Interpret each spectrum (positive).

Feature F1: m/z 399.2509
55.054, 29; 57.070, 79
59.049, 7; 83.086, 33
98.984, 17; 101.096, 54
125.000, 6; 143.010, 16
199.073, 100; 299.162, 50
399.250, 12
[M+H]+ of C18H39O7P: Tri(butoxyethyl)phosphate, CCCCOCCOP(=O)(OCCOCCCC)OCCOCCCC. RT = 566 s.
Peak assignments: 55.054 C4H7+ | 57.070 C4H9+ (piece *CCCC) | 59.049 C3H7O+ | 83.086 C6H11+ | 98.984 H4O4P+ | 101.096 C6H13O+ (piece *CCOCCCC) | 125.000 C2H6O4P+ | 143.010 C2H8O5P+ | 199.073 C6H16O5P+ | 299.162 C12H28O6P+ (piece *OP(=O)(OCCOCCCC)OCCOCCCC) | 399.250 C18H40O7P+ precursor
Chance of each structure for C18H39O7P [M+H]+: 0.97 Tri(butoxyethyl)phosphate, CCCCOCCOP(=O)(OCCOCCCC)OCCOCCCC | 0.03 other

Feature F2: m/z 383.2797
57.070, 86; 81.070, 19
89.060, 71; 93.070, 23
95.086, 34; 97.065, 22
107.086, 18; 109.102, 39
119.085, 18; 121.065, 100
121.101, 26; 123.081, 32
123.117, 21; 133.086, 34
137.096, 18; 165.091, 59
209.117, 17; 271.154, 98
Ion formula C22H39O5+; adduct and structure open. RT = 566 s.
Peak assignments: 57.070 C4H9+ | 81.070 C6H9+ | 93.070 C7H9+ | 95.086 C7H11+ | 97.065 C6H9O+ | 107.086 C8H11+ | 109.102 C8H13+ | 119.085 C9H11+ | 121.065 C8H9O+ | 123.117 C9H15+ | 137.096 C9H13O+ | 165.091 C10H13O2+ | 209.117 C12H17O3+ loss of C10H22O2 | 271.154 C14H23O5+ loss of C8H16

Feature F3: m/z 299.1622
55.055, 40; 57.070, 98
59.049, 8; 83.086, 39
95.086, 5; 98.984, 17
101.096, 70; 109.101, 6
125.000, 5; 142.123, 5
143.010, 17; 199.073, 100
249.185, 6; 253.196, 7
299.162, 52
Putatively Bis(2-butoxyethyl) hydrogen phosphate (C12H27O6P, [M+H]+): CCCCOCCOP(=O)(O)OCCOCCCC Possibly an in-source product of F1. RT = 567 s.
Peak assignments: 55.055 C4H7+ | 57.070 C4H9+ (piece *CCCC) | 59.049 C3H7O+ | 83.086 C6H11+ | 98.984 H4O4P+ | 101.096 C6H13O+ (piece *CCOCCCC) | 143.010 C2H8O5P+ loss of C10H20O | 199.073 C6H16O5P+ (piece *OP(=O)(O)OCCOCCCC) | 299.162 C12H28O6P+ precursor

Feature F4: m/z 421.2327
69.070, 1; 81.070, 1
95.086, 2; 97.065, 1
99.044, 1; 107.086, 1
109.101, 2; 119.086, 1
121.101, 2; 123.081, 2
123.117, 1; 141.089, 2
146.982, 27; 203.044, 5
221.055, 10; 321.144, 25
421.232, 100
C18H39NaO7P+; most likely C18H39O7P as [M+Na]+. No structure assigned. Likely class: Organic phosphoric acids and derivatives. RT = 567 s.
Peak assignments: 69.070 C5H9+ | 81.070 C6H9+ | 95.086 C7H11+ | 97.065 C6H9O+ | 99.044 C5H7O2+ | 107.086 C8H11+ | 109.101 C8H13+ | 119.086 C9H11+ | 123.117 C9H15+ | 141.089 C6H14NaO2+ | 146.982 C2H5NaO4P+ | 203.044 C6H13NaO4P+ | 221.055 C6H15NaO5P+ | 321.144 C12H27NaO6P+ loss of C6H12O | 421.232 C18H39NaO7P+ precursor
Chance of each structure for C18H39O7P [M+Na]+: 0.16 Tri(butoxyethyl)phosphate, CCCCOCCOP(=O)(OCCOCCCC)OCCOCCCC | 0.84 other

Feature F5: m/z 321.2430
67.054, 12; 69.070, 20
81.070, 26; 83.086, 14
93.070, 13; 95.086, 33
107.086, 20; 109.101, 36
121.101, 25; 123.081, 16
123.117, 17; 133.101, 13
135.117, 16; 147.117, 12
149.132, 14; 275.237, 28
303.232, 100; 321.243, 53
Ion formula C20H33O3+; adduct and structure open. RT = 568 s.
Peak assignments: 67.054 C5H7+ | 69.070 C5H9+ | 81.070 C6H9+ | 83.086 C6H11+ | 93.070 C7H9+ | 95.086 C7H11+ | 107.086 C8H11+ | 109.101 C8H13+ | 123.117 C9H15+ loss of C11H18O3 | 133.101 C10H13+ loss of C10H20O3 | 135.117 C10H15+ loss of C10H18O3 | 147.117 C11H15+ loss of C9H18O3 | 149.132 C11H17+ loss of C9H16O3 | 275.237 C19H31O+ loss of CH2O2 | 303.232 C20H31O2+ loss of H2O | 321.243 C20H33O3+ precursor

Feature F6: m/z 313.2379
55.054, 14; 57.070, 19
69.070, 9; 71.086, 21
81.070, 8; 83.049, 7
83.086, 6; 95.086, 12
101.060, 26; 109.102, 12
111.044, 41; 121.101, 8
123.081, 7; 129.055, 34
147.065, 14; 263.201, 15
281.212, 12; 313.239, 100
Ion formula C18H33O4+; adduct and structure open. RT = 568 s.
Peak assignments: 55.054 C4H7+ | 57.070 C4H9+ | 69.070 C5H9+ | 71.086 C5H11+ | 81.070 C6H9+ | 83.049 C5H7O+ | 83.086 C6H11+ | 95.086 C7H11+ | 101.060 C5H9O2+ | 109.102 C8H13+ | 111.044 C6H7O2+ | 129.055 C6H9O3+ loss of C12H24O | 147.065 C6H11O4+ loss of C12H22 | 263.201 C17H27O2+ loss of CH6O2 | 281.212 C17H29O3+ loss of CH4O | 313.239 C18H33O4+ precursor

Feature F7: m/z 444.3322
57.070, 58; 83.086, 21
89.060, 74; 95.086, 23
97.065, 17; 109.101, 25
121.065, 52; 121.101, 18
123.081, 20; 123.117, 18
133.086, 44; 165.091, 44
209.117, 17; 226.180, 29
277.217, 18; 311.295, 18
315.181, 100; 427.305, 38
Ion formula C24H46NO6+; adduct and structure open. RT = 570 s.
Peak assignments: 57.070 C4H9+ | 83.086 C6H11+ | 95.086 C7H11+ | 97.065 C6H9O+ | 109.101 C8H13+ | 121.065 C8H9O+ | 123.117 C9H15+ | 165.091 C10H13O2+ | 209.117 C12H17O3+ | 226.180 C13H24NO2+ | 311.295 C20H39O2+ loss of C4H7NO4 | 315.181 C16H27O6+ loss of C8H19N | 427.305 C24H43O6+ loss of NH3

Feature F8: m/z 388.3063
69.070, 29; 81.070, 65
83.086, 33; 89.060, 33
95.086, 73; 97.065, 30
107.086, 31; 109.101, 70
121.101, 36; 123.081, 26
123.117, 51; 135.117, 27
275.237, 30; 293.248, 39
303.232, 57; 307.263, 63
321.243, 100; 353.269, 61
Ion formula C21H42NO5+; adduct and structure open. RT = 570 s.
Peak assignments: 69.070 C5H9+ | 81.070 C6H9+ | 83.086 C6H11+ | 95.086 C7H11+ | 97.065 C6H9O+ | 107.086 C8H11+ | 109.101 C8H13+ | 123.117 C9H15+ | 135.117 C10H15+ | 275.237 C19H31O+ loss of C2H11NO4 | 293.248 C19H33O2+ loss of C2H9NO3 | 303.232 C20H31O2+ loss of CH11NO3 | 307.263 C20H35O2+ loss of CH7NO3 | 321.243 C20H33O3+ loss of CH9NO2 | 353.269 C21H37O4+ loss of H2O + NH3

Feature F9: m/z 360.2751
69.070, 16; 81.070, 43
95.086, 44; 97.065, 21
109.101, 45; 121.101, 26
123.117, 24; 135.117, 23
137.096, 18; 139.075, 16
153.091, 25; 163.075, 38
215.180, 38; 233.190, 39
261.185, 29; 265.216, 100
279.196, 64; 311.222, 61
Ion formula C19H38NO5+; adduct and structure open. RT = 571 s.
Peak assignments: 69.070 C5H9+ | 81.070 C6H9+ | 95.086 C7H11+ | 97.065 C6H9O+ | 109.101 C8H13+ | 123.117 C9H15+ | 135.117 C10H15+ | 137.096 C9H13O+ | 139.075 C8H11O2+ | 153.091 C9H13O2+ | 163.075 C10H11O2+ loss of C9H27NO3 | 215.180 C16H23+ loss of C3H15NO5 | 233.190 C16H25O+ loss of C3H13NO4 | 261.185 C17H25O2+ loss of C2H13NO3 | 265.216 C17H29O2+ loss of C2H9NO3 | 279.196 C17H27O3+ loss of C2H11NO2 | 311.222 C18H31O4+ loss of CH7NO

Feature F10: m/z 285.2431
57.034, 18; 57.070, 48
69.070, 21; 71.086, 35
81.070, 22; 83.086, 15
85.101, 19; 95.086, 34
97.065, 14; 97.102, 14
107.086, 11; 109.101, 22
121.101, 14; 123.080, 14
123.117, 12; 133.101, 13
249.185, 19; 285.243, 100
Ion formula C17H33O3+; adduct and structure open. RT = 572 s.
Peak assignments: 57.034 C3H5O+ | 57.070 C4H9+ | 69.070 C5H9+ | 71.086 C5H11+ | 81.070 C6H9+ | 83.086 C6H11+ | 85.101 C6H13+ | 95.086 C7H11+ loss of C10H22O3 | 97.065 C6H9O+ loss of C11H24O2 | 97.102 C7H13+ loss of C10H20O3 | 107.086 C8H11+ loss of C9H22O3 | 109.101 C8H13+ loss of C9H20O3 | 123.117 C9H15+ loss of C8H18O3 | 133.101 C10H13+ loss of C7H20O3 | 285.243 C17H33O3+ precursor

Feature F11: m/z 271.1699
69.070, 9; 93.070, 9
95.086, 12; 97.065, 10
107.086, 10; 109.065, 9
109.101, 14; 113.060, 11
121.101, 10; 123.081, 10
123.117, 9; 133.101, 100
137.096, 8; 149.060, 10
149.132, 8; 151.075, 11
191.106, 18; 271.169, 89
Ion formula C18H23O2+; adduct and structure open. RT = 572 s.
Peak assignments: 69.070 C5H9+ | 93.070 C7H9+ loss of C11H14O2 | 95.086 C7H11+ loss of C11H12O2 | 97.065 C6H9O+ loss of C12H14O | 107.086 C8H11+ loss of C10H12O2 | 109.065 C7H9O+ loss of C11H14O | 109.101 C8H13+ loss of C10H10O2 | 113.060 C6H9O2+ loss of C12H14 | 123.117 C9H15+ loss of C9H8O2 | 133.101 C10H13+ loss of C8H10O2 | 137.096 C9H13O+ loss of C9H10O | 149.060 C9H9O2+ loss of C9H14 | 149.132 C11H17+ loss of C7H6O2 | 151.075 C9H11O2+ loss of C9H12 | 191.106 C12H15O2+ loss of C6H8 | 271.169 C18H23O2+ precursor

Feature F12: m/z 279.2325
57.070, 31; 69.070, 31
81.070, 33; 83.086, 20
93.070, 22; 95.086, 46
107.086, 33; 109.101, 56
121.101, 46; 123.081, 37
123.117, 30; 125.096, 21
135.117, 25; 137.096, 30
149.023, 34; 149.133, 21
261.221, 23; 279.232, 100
Ion formula C18H31O2+; adduct and structure open. RT = 576 s.
Peak assignments: 57.070 C4H9+ | 69.070 C5H9+ | 81.070 C6H9+ loss of C12H22O2 | 83.086 C6H11+ loss of C12H20O2 | 93.070 C7H9+ loss of C11H22O2 | 95.086 C7H11+ loss of C11H20O2 | 107.086 C8H11+ loss of C10H20O2 | 109.101 C8H13+ loss of C10H18O2 | 123.117 C9H15+ loss of C9H16O2 | 125.096 C8H13O+ loss of C10H18O | 135.117 C10H15+ loss of C8H16O2 | 137.096 C9H13O+ loss of C9H18O | 149.133 C11H17+ loss of C7H14O2 | 261.221 C18H29O+ loss of H2O | 279.232 C18H31O2+ precursor

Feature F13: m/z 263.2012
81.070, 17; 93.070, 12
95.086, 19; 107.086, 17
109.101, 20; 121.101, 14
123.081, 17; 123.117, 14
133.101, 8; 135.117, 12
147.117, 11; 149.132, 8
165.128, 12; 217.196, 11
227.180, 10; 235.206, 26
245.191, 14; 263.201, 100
Ion formula C17H27O2+; adduct and structure open. RT = 580 s.
Peak assignments: 81.070 C6H9+ loss of C11H18O2 | 93.070 C7H9+ loss of C10H18O2 | 95.086 C7H11+ loss of C10H16O2 | 107.086 C8H11+ loss of C9H16O2 | 109.101 C8H13+ loss of C9H14O2 | 123.117 C9H15+ loss of C8H12O2 | 133.101 C10H13+ loss of C7H14O2 | 135.117 C10H15+ loss of C7H12O2 | 147.117 C11H15+ loss of C6H12O2 | 149.132 C11H17+ loss of C6H10O2 | 165.128 C11H17O+ loss of C6H10O | 217.196 C16H25+ loss of CH2O2 | 227.180 C17H23+ loss of 2 H2O | 235.206 C16H27O+ loss of CO | 245.191 C17H25O+ loss of H2O | 263.201 C17H27O2+ precursor

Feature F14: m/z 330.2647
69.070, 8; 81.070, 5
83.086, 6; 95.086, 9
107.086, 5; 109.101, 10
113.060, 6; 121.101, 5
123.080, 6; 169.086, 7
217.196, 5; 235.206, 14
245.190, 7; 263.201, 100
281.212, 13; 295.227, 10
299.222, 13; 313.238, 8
Ion formula C18H36NO4+; adduct and structure open. RT = 580 s.
Peak assignments: 69.070 C5H9+ | 81.070 C6H9+ | 83.086 C6H11+ | 95.086 C7H11+ | 107.086 C8H11+ | 109.101 C8H13+ | 113.060 C6H9O2+ | 169.086 C9H13O3+ loss of C9H23NO | 217.196 C16H25+ loss of C2H11NO4 | 235.206 C16H27O+ loss of C2H9NO3 | 245.190 C17H25O+ loss of CH11NO3 | 263.201 C17H27O2+ loss of CH9NO2 | 281.212 C17H29O3+ loss of CH7NO | 295.227 C18H31O3+ loss of H2O + NH3 | 299.222 C17H31O4+ loss of CH5N | 313.238 C18H33O4+ loss of NH3

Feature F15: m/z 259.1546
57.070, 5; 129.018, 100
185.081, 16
C13H23O5+; most likely C13H22O5 as [M+H]+. No structure assigned. RT = 580 s.
Peak assignments: 57.070 C4H9+ | 129.018 C5H5O4+ loss of C8H18O | 185.081 C9H13O4+ loss of C4H10O
Chance of each structure for C13H22O5 [M+H]+: 0.13 bis(2-methylpropyl) 3-oxopentanedioate, CC(C)COC(=O)CC(=O)CC(=O)OCC(C)C | 0.08 dibutyl 3-oxopentanedioate, CCCCOC(=O)CC(=O)CC(=O)OCCCC | 0.06 dibutyl 2-acetylpropanedioate, CCCCOC(=O)C(C(C)=O)C(=O)OCCCC | 0.05 bis(2-methylpropyl) 2-acetylpropanedioate, CC(=O)C(C(=O)OCC(C)C)C(=O)OCC(C)C | 0.68 other

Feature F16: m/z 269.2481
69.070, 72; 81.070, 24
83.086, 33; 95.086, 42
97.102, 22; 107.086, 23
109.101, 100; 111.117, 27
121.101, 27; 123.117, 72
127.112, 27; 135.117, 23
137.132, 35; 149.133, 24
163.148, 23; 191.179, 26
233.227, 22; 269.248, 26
C17H33O2+; most likely C17H32O2 as [M+H]+. No structure assigned. RT = 581 s.
Peak assignments: 69.070 C5H9+ | 81.070 C6H9+ loss of C11H24O2 | 83.086 C6H11+ loss of C11H22O2 | 95.086 C7H11+ loss of C10H22O2 | 97.102 C7H13+ loss of C10H20O2 | 107.086 C8H11+ loss of C9H22O2 | 109.101 C8H13+ loss of C9H20O2 | 111.117 C8H15+ loss of C9H18O2 | 123.117 C9H15+ loss of C8H18O2 | 127.112 C8H15O+ loss of C9H18O | 135.117 C10H15+ loss of C7H18O2 | 137.132 C10H17+ loss of C7H16O2 | 191.179 C14H23+ loss of C3H10O2 | 233.227 C17H29+ loss of 2 H2O | 269.248 C17H33O2+ precursor
Chance of each structure for C17H32O2 [M+H]+: 0.16 CC(O)CC1C(C)(O)CCC2C(C)(C)CCCC21C | 0.84 other

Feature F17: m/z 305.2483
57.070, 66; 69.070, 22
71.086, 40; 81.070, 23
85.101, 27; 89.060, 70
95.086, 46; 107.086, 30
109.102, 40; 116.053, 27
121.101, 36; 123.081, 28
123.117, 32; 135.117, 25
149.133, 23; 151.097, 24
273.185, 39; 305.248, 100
Ion formula C20H33O2+; adduct and structure open. RT = 581 s.
Peak assignments: 57.070 C4H9+ | 69.070 C5H9+ | 71.086 C5H11+ | 81.070 C6H9+ | 85.101 C6H13+ | 95.086 C7H11+ | 107.086 C8H11+ loss of C12H22O2 | 109.102 C8H13+ loss of C12H20O2 | 123.117 C9H15+ loss of C11H18O2 | 135.117 C10H15+ loss of C10H18O2 | 149.133 C11H17+ loss of C9H16O2 | 305.248 C20H33O2+ precursor

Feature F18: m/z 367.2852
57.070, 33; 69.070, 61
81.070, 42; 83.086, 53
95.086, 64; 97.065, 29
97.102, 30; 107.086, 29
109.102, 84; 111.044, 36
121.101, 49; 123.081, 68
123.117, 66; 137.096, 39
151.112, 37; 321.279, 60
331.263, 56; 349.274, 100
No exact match. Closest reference: 8-hydroxy-8-(3-octyloxiran-2-yl)octanoic acid, CCCCCCCCC1OC1C(O)CCCCCCC(=O)O ([M+H-H2O]+ 297.2424), shifted by +70.0419 (+C4H6O). That gives C22H39O4+. The scaffold is a hypothesis. RT = 581 s.
Peak assignments: 57.070 C4H9+ | 69.070 C5H9+ | 81.070 C6H9+ | 83.086 C6H11+ | 95.086 C7H11+ | 97.065 C6H9O+ | 97.102 C7H13+ | 107.086 C8H11+ | 109.102 C8H13+ | 123.117 C9H15+ | 137.096 C9H13O+ | 151.112 C10H15O+ | 321.279 C21H37O2+ loss of CH2O2 | 331.263 C22H35O2+ loss of 2 H2O | 349.274 C22H37O3+ loss of H2O

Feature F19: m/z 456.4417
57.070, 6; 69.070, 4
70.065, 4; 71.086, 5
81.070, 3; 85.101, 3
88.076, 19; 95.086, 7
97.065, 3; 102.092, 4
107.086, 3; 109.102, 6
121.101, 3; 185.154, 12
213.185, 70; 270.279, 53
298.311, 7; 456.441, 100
Tentative composition C28H58NO3+. RT = 583 s.
Peak assignments: 57.070 C4H9+ | 69.070 C5H9+ | 71.086 C5H11+ | 81.070 C6H9+ | 85.101 C6H13+ | 95.086 C7H11+ | 97.065 C6H9O+ | 107.086 C8H11+ | 109.102 C8H13+ | 185.154 C11H21O2+ | 213.185 C13H25O2+ | 270.279 C17H36NO+ loss of C11H22O2 | 298.311 C19H40NO+ loss of C9H18O2 | 456.441 C28H58NO3+ precursor

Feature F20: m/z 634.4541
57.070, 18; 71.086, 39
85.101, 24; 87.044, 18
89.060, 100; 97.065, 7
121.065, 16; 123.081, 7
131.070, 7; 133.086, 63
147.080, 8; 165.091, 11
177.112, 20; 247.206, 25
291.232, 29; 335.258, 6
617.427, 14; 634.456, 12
[M+NH4]+, C33H60O10, CCCCCCCCCc1ccc(OCCOCCOCCOCCOCCOCCOCCOCCOCCO)cc1, Nonoxynol-9 [level 2]. RT = 588 s.
Peak assignments: 57.070 C4H9+ (piece *CCCC) | 71.086 C5H11+ (piece *CCCCC) | 85.101 C6H13+ (piece *CCCCCC) | 87.044 C4H7O2+ | 89.060 C4H9O2+ (piece *CCOCCO) | 121.065 C8H9O+ | 131.070 C6H11O3+ | 133.086 C6H13O3+ (piece *CCOCCOCCO) | 147.080 C10H11O+ | 165.091 C10H13O2+ | 177.112 C8H17O4+ (piece *CCOCCOCCOCCO) | 247.206 C17H27O+ (piece *CCOc1ccc(CCCCCCCCC)cc1) | 291.232 C19H31O2+ (piece *CCOCCOc1ccc(CCCCCCCCC)cc1) | 335.258 C21H35O3+ (piece *CCOCCOCCOc1ccc(CCCCCCCCC)cc1) | 617.427 C33H61O10+ loss of NH3 | 634.456 C33H64NO10+ precursor

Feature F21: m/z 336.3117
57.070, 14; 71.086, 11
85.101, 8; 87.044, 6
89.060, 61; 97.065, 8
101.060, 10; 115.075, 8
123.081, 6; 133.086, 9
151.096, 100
[M+NH4]+ of C18H38O4: Triethylene Glycol Monododecyl Ether, CCCCCCCCCCCCOCCOCCOCCO, or an isomer much like it. RT = 590 s.
Peak assignments: 57.070 C4H9+ | 71.086 C5H11+ | 85.101 C6H13+ | 87.044 C4H7O2+ | 97.065 C6H9O+ | 101.060 C5H9O2+ | 115.075 C6H11O2+ | 151.096 C6H15O4+ loss of C12H27N
Chance of each structure for C18H38O4 [M+NH4]+: 0.38 Triethylene Glycol Monododecyl Ether, CCCCCCCCCCCCOCCOCCOCCO | 0.03 2-[2-[2-(10-methylundecoxy)ethoxy]ethoxy]ethanol, CC(C)CCCCCCCCCOCCOCCOCCO | 0.59 other

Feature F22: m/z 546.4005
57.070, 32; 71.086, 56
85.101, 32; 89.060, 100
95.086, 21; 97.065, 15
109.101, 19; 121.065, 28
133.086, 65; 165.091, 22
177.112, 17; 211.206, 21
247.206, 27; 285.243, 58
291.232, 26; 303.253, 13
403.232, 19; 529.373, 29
C29H56NO8+; most likely C29H52O8 as [M+NH4]+. No structure assigned. RT = 591 s.
Peak assignments: 57.070 C4H9+ | 71.086 C5H11+ | 85.101 C6H13+ | 95.086 C7H11+ | 97.065 C6H9O+ | 109.101 C8H13+ | 121.065 C8H9O+ | 165.091 C10H13O2+ | 211.206 C14H27O+ | 247.206 C17H27O+ | 285.243 C17H33O3+ | 291.232 C19H31O2+ | 303.253 C17H35O4+ | 403.232 C20H35O8+ loss of C9H21N | 529.373 C29H53O8+ loss of NH3
Chance of each structure for C29H52O8 [M+NH4]+: 0.43 CCCCCCCCCc1ccc(OCCOCCOCCOCCOCCOCCOCCO)cc1 | 0.09 CCCCCCC(C)(C)c1ccc(OCCOCCOCCOCCOCCOCCOCCO)cc1 | 0.05 CCCCCCCCCc1ccccc1OCCOCCOCCOCCOCCOCCOCCO | 0.43 other

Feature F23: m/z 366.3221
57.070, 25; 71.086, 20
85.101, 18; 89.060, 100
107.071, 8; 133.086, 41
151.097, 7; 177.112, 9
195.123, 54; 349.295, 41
C19H44NO5+; most likely C19H40O5 as [M+NH4]+. No structure assigned. Likely class: Organooxygen compounds. RT = 592 s.
Peak assignments: 57.070 C4H9+ | 71.086 C5H11+ | 85.101 C6H13+ | 107.071 C4H11O3+ | 151.097 C6H15O4+ | 195.123 C8H19O5+ loss of C11H25N | 349.295 C19H41O5+ loss of NH3
Chance of each structure for C19H40O5 [M+NH4]+: 0.50 2-[2-[2-(2-undecoxyethoxy)ethoxy]ethoxy]ethanol, CCCCCCCCCCCOCCOCCOCCOCCO | 0.04 2-[2-[2-[2-(9-methyldecoxy)ethoxy]ethoxy]ethoxy]ethanol, CC(C)CCCCCCCCOCCOCCOCCOCCO | 0.46 other

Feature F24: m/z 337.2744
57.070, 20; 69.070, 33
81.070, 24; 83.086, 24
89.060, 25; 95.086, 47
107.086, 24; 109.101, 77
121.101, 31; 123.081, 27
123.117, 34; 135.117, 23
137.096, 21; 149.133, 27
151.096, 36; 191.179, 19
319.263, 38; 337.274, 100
Ion formula C21H37O3+; adduct and structure open. RT = 592 s.
Peak assignments: 57.070 C4H9+ | 69.070 C5H9+ | 81.070 C6H9+ | 83.086 C6H11+ | 95.086 C7H11+ | 107.086 C8H11+ | 109.101 C8H13+ | 123.117 C9H15+ | 135.117 C10H15+ | 137.096 C9H13O+ | 149.133 C11H17+ loss of C10H20O3 | 191.179 C14H23+ loss of C7H14O3 | 319.263 C21H35O2+ loss of H2O | 337.274 C21H37O3+ precursor

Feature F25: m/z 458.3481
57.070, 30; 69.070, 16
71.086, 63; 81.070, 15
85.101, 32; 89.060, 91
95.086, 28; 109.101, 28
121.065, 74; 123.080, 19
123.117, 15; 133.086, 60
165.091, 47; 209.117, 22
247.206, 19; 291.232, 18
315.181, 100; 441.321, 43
C25H48NO6+; most likely C25H44O6 as [M+NH4]+. No structure assigned. RT = 593 s.
Peak assignments: 57.070 C4H9+ | 69.070 C5H9+ | 71.086 C5H11+ | 81.070 C6H9+ | 85.101 C6H13+ | 95.086 C7H11+ | 109.101 C8H13+ | 121.065 C8H9O+ | 123.117 C9H15+ | 165.091 C10H13O2+ | 209.117 C12H17O3+ | 247.206 C17H27O+ | 315.181 C16H27O6+ loss of C9H21N | 441.321 C25H45O6+ loss of NH3
Chance of each structure for C25H44O6 [M+NH4]+: 0.15 CCCCCCC(C)(C)c1ccc(OCCOCCOCCOCCOCCO)cc1 | 0.12 CCCCCCCCCc1ccc(OCCOCCOCCOCCOCCO)cc1 | 0.73 other

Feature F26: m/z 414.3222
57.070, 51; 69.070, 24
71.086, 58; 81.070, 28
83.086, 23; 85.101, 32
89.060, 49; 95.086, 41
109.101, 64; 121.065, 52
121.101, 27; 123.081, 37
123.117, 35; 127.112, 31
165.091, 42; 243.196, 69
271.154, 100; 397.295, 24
Ion formula C23H44NO5+; adduct and structure open. RT = 593 s.
Peak assignments: 57.070 C4H9+ | 69.070 C5H9+ | 71.086 C5H11+ | 81.070 C6H9+ | 83.086 C6H11+ | 85.101 C6H13+ | 95.086 C7H11+ | 109.101 C8H13+ | 121.065 C8H9O+ | 123.117 C9H15+ | 127.112 C8H15O+ | 165.091 C10H13O2+ | 243.196 C14H27O3+ loss of C9H17NO2 | 271.154 C14H23O5+ loss of C9H21N | 397.295 C23H41O5+ loss of NH3

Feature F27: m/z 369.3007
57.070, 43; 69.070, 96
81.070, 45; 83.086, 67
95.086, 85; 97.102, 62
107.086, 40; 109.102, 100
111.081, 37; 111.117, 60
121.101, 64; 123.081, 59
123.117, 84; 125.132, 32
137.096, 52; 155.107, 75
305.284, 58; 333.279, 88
Level 3: related to FA 18:2, with +C4H8O2 (+88.0524 Da). So [M+H]+ of C22H40O4. The formula is firmer than the structure. RT = 593 s.
Peak assignments: 57.070 C4H9+ | 69.070 C5H9+ | 81.070 C6H9+ | 83.086 C6H11+ | 95.086 C7H11+ | 97.102 C7H13+ | 107.086 C8H11+ | 109.102 C8H13+ | 111.081 C7H11O+ | 111.117 C8H15+ | 123.117 C9H15+ | 125.132 C9H17+ | 137.096 C9H13O+ | 155.107 C9H15O2+ | 333.279 C22H37O2+ loss of 2 H2O

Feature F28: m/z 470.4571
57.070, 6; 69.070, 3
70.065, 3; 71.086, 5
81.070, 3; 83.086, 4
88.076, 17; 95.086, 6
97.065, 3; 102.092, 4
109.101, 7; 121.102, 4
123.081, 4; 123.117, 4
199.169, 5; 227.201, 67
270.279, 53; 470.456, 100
Ion formula C29H60NO3+; adduct and structure open. RT = 597 s.
Peak assignments: 57.070 C4H9+ | 69.070 C5H9+ | 71.086 C5H11+ | 81.070 C6H9+ | 83.086 C6H11+ | 95.086 C7H11+ | 97.065 C6H9O+ | 109.101 C8H13+ | 123.117 C9H15+ | 199.169 C12H23O2+ | 227.201 C14H27O2+ | 270.279 C17H36NO+ | 470.456 C29H60NO3+ precursor

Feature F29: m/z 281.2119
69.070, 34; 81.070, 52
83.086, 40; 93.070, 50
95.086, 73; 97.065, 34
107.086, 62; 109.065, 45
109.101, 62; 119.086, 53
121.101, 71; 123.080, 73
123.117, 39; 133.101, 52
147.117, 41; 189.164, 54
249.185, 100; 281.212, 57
Ion formula C17H29O3+; adduct and structure open. RT = 598 s.
Peak assignments: 69.070 C5H9+ | 81.070 C6H9+ | 83.086 C6H11+ loss of C11H18O3 | 93.070 C7H9+ loss of C10H20O3 | 95.086 C7H11+ loss of C10H18O3 | 97.065 C6H9O+ loss of C11H20O2 | 107.086 C8H11+ loss of C9H18O3 | 109.065 C7H9O+ loss of C10H20O2 | 109.101 C8H13+ loss of C9H16O3 | 119.086 C9H11+ loss of C8H18O3 | 123.117 C9H15+ loss of C8H14O3 | 133.101 C10H13+ loss of C7H16O3 | 147.117 C11H15+ loss of C6H14O3 | 189.164 C14H21+ loss of C3H8O3 | 249.185 C16H25O2+ loss of CH4O | 281.212 C17H29O3+ precursor

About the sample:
Source given for the study: environmental samples
Instrument: Q Exactive
Setting: pier surface seawater
Extract: solid phase extraction (PPL)
Method: positive mode, MS2 DDA, Q Exactive
Material: surface seawater dissolved organic matter
Study: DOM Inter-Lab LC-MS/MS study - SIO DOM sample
